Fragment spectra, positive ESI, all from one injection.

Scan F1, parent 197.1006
(80.948 23)|(82.037 4)|(137.068 34) = C5H10N2NaO+ (CH4N2O lost)|(138.052 49) = C5H9NNaO2+ (CH5N3 lost)|(162.063 13)|(179.090 100) = C6H12N4NaO+ (H2O lost)|(180.074 33) = C6H11N3NaO2+ (NH3 lost)|(197.101 30) = precursor
Result: Arginine, C6H14N4O2, [M+Na]+, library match (level 2). SMILES N=C(N)NCCCC(N)C(=O)O. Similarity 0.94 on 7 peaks. It comes off at 1.5 min.

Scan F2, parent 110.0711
(56.050 5) = C3H6N+ (C2H2N2 lost)|(81.045 3) = C4H5N2+ (CH3N lost)|(82.052 2)|(83.060 41) = C4H7N2+ (HCN lost)|(93.045 32) = C5H5N2+ (NH3 lost)|(110.071 100) = precursor
Result: C5H8N3+; most likely C5H7N3 as [M+H]+. No structure assigned. It comes off at 1.5 min.
Candidates for C5H7N3 [M+H]+, with the chance of each: 2-(1H-imidazol-5-yl)ethenamine, NC=Cc1cnc[nH]1: 7%; 3,4-diaminopyridine, N=c1cc[nH]cc1N: 4%; other: 89%

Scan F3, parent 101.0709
(55.054 13)|(56.050 31) = C3H6N+ (CH3NO lost)|(59.049 5) = C3H7O+ (CH2N2 lost)|(73.065 17)|(83.085 21)|(84.044 100) = C4H6NO+ (NH3 lost)
Result: C4H9N2O+; most likely C4H8N2O as [M+H]+. No structure assigned. It comes off at 1.6 min.

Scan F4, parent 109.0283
(53.039 25) = C4H5+ (C2O2 lost)|(55.018 19) = C3H3O+ (C3H2O lost)|(81.033 90) = C5H5O+ (CO lost)|(109.028 100) = precursor
Result: Composition C6H5O2+; not identified further. It comes off at 1.6 min.

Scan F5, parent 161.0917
(70.065 64) = C4H8N+ (C2H5NO3 lost)|(71.049 11) = C4H7O+ (C2H6N2O2 lost)|(74.024 7) = C2H4NO2+ (C4H9NO lost)|(84.081 4) = C5H10N+ (CH3NO3 lost)|(88.076 10) = C4H10NO+ (C2H3NO2 lost)|(98.060 72) = C5H8NO+ (CH5NO2 lost)|(115.086 87) = C5H11N2O+ (CH2O2 lost)|(116.070 57) = C5H10NO2+ (CH3NO lost)|(133.097 5) = C5H13N2O2+ (CO lost)|(143.082 6) = C6H11N2O2+ (H2O lost)|(144.065 100) = C6H10NO3+ (NH3 lost)|(161.092 48) = precursor
Result: Composition C6H13N2O3+; not identified further. It comes off at 1.6 min.
Candidates for C6H12N2O3 [M+H]+, with the chance of each: 2-amino-5-formamidopentanoic acid, NC(CCCNC=O)C(=O)O: 26%; 5-amino-2-formamidopentanoic acid, NCCCC(NC=O)C(=O)O: 5%; other: 69%

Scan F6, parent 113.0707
(70.065 100) = C4H8N+ (HNCO lost)|(86.060 5) = C4H8NO+ (HCN lost)|(113.071 20) = precursor
Result: C5H9N2O+; most likely C5H8N2O as [M+H]+. No structure assigned. It comes off at 1.7 min.

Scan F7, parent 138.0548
(56.050 4) = C3H6N+ (C4H2O2 lost)|(65.039 2) = C5H5+ (C2H3NO2 lost)|(68.049 2) = C4H6N+ (C3H2O2 lost)|(69.034 7) = C4H5O+ (C3H3NO lost)|(81.070 4)|(82.065 3) = C5H8N+ (C2O2 lost)|(82.073 10)|(93.057 3) = C6H7N+•|(95.049 2) = C6H7O+ (HNCO lost)|(95.085 6)|(96.044 19) = C5H6NO+ (C2H2O lost)|(96.089 11)|(110.060 9) = C6H8NO+ (CO lost)|(110.071 2)|(120.045 3) = C7H6NO+ (H2O lost)|(121.028 7) = C7H5O2+ (NH3 lost)|(138.055 100) = precursor
Result: Composition C7H8NO2+; not identified further. It comes off at 1.8 min.

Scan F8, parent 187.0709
(76.039 34) = C2H6NO2+ (C5H5NO2 lost)|(84.044 100) = C4H6NO+ (C3H5NO3 lost)|(187.071 11) = precursor
Result: Composition C7H11N2O4+; not identified further. It comes off at 1.8 min.
Candidates, with the chance of each: NC(CCC(=O)O)C(=O)NCC(=O)O as [M+H-H2O]+: 28%; Pyroglutamylglycine, O=C(O)CNC(=O)C1CCC(O)=N1 as [M+H]+: 19%; other: 53%

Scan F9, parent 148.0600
(84.044 100) = C4H6NO+ (CH2O2 + H2O lost)|(85.084 6)|(102.055 32) = C4H8NO2+ (CH2O2 lost)|(120.032 69)|(130.029 7)|(130.050 32) = C5H8NO3+ (H2O lost)|(148.060 9) = precursor
Result: C5H10NO4+; most likely C5H9NO4 as [M+H]+. No structure assigned. It comes off at 1.8 min.
Candidates for C5H9NO4 [M+H]+, with the chance of each: glutamic acid, NC(CCC(=O)O)C(=O)O: 26%; other: 74%

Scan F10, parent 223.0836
(60.081 5) = C3H10N+ (C4H6NO4P lost)|(86.096 30) = C5H12N+ (C2H4NO4P lost)|(164.010 12) = C4H7NO4P+ (C3H9N lost)|(184.073 2) = C5H15NO4P+ (C2HN lost)|(223.084 100) = precursor
Result: C7H16N2O4P+; most likely C7H16N2O4P as [M]+. No structure assigned. It comes off at 1.9 min.
Candidates for C7H16N2O4P [M]+, with the chance of each: C[N+](C)(C)CCOP(=O)(O)OCC#N (in silico): 23%; other: 77%

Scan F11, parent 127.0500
(71.049 4) = C4H7O+ (CN2O lost)|(81.045 100) = C4H5N2+ (CH2O2 lost)|(99.044 5)|(99.055 4) = C4H7N2O+ (CO lost)|(109.028 9)|(127.050 46) = precursor
Result: C5H7N2O2+; most likely C5H6N2O2 as [M+H]+. No structure assigned. It comes off at 1.9 min.
Candidates for C5H6N2O2 [M+H]+, with the chance of each: 4-imidazoleacetic acid, O=C(O)Cc1cnc[nH]1: 38%; 4,5-dihydropyrimidine-4-carboxylic acid, O=C(O)C1CC=NC=N1: 7%; other: 55%

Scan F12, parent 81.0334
(53.039 98) = C4H5+ (CO lost)|(54.034 18)|(79.054 39)|(81.033 100) = precursor
Result: Composition C5H5O+; not identified further. It comes off at 1.9 min.

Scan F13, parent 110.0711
(56.050 5) = C3H6N+ (C2H2N2 lost)|(81.045 4) = C4H5N2+ (CH3N lost)|(82.065 5)|(83.060 44) = C4H7N2+ (HCN lost)|(93.045 29) = C5H5N2+ (NH3 lost)|(110.071 100) = precursor
Result: Composition C5H8N3+; not identified further. May be an in-source fragment. It comes off at 1.9 min.

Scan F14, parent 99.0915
(53.039 3) = C4H5+ (CH6N2 lost)|(55.054 19) = C4H7+ (CH4N2 lost)|(56.050 6) = C3H6N+ (C2H5N lost)|(69.033 4)|(71.049 2)|(82.065 46) = C5H8N+ (NH3 lost)|(99.091 100) = precursor
Result: C5H11N2+; most likely C5H10N2 as [M+H]+. No structure assigned. It comes off at 2.0 min.
Candidates for C5H10N2 [M+H]+, with the chance of each: 5-aminopentanenitrile, N#CCCCCN: 20%; other: 80%

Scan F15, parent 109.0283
(53.039 48) = C4H5+ (C2O2 lost)|(55.018 5) = C3H3O+ (C3H2O lost)|(67.054 13)|(72.937 18)|(81.033 100) = C5H5O+ (CO lost)|(81.070 5)|(82.048 7)|(90.903 4)|(90.948 16)|(109.028 78) = precursor
Result: Composition C6H5O2+; not identified further. It comes off at 2.0 min.
Candidates, with the chance of each: 5-Hydroxymethyl-2-furancarboxaldehyde, O=Cc1ccc(CO)o1 as [M+H-H2O]+: 9%; pyrylium-3-carbaldehyde, O=Cc1ccc[o+]c1 as [M]+: 4%; 1,4-benzoquinone, O=C1C=CC(=O)C=C1 as [M+H]+: 4%; 4-oxohexa-2,5-dienoic acid, C=CC(=O)C=CC(=O)O as [M+H-H2O]+: 4%; other: 79%

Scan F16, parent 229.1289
(70.065 46) = C4H8N+ (C5H9N3O3 lost)|(114.066 47) = C4H8N3O+ (C5H9NO2 lost)|(116.070 46) = C5H10NO2+ (C4H7N3O lost)|(144.961 8)|(144.997 2)|(166.097 27) = C8H12N3O+ (CH5NO2 lost)|(184.108 9) = C8H14N3O2+ (CH3NO lost)|(187.007 3)|(211.119 5) = C9H15N4O2+ (H2O lost)|(212.103 12) = C9H14N3O3+ (NH3 lost)|(229.129 100) = precursor
Result: Neutral formula C9H16N4O3 ([M+H]+); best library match N(delta)-(5-Methyl-4-oxo-2-imidazolin-2-yl)ornithine, SMILES CC1N=C(NCCCC(N)C(=O)O)NC1=O. The isomer Cc1[nH]c(NCCCC(N)C(=O)O)nc1O fits about as well. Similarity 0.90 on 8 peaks. It comes off at 2.0 min.

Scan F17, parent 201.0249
(87.019 13) = C2H3N2O2+ (C3H2N2O3 lost)|(114.030 4) = C3H4N3O2+ (C2HNO3 lost)|(115.014 86) = C3H3N2O3+ (C2H2N2O2 lost)|(130.025 100) = C3H4N3O3+ (C2HNO2 lost)|(133.024 10) = C3H5N2O4+ (C2N2O lost)|(157.035 7) = C4H5N4O3+ (CO2 lost)|(201.025 24) = precursor
Result: C5H5N4O5+; most likely C5H4N4O5 as [M+H]+. No structure assigned. It comes off at 2.0 min.

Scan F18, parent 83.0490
(55.018 3) = C3H3O+ (C2H4 lost)|(55.054 68) = C4H7+ (CO lost)|(83.049 100) = precursor
Result: Composition C5H7O+; not identified further. May be an in-source fragment. It comes off at 2.0 min.

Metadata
Organism: Homo sapiens
Method: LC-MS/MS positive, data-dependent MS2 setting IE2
Material: serum
Study: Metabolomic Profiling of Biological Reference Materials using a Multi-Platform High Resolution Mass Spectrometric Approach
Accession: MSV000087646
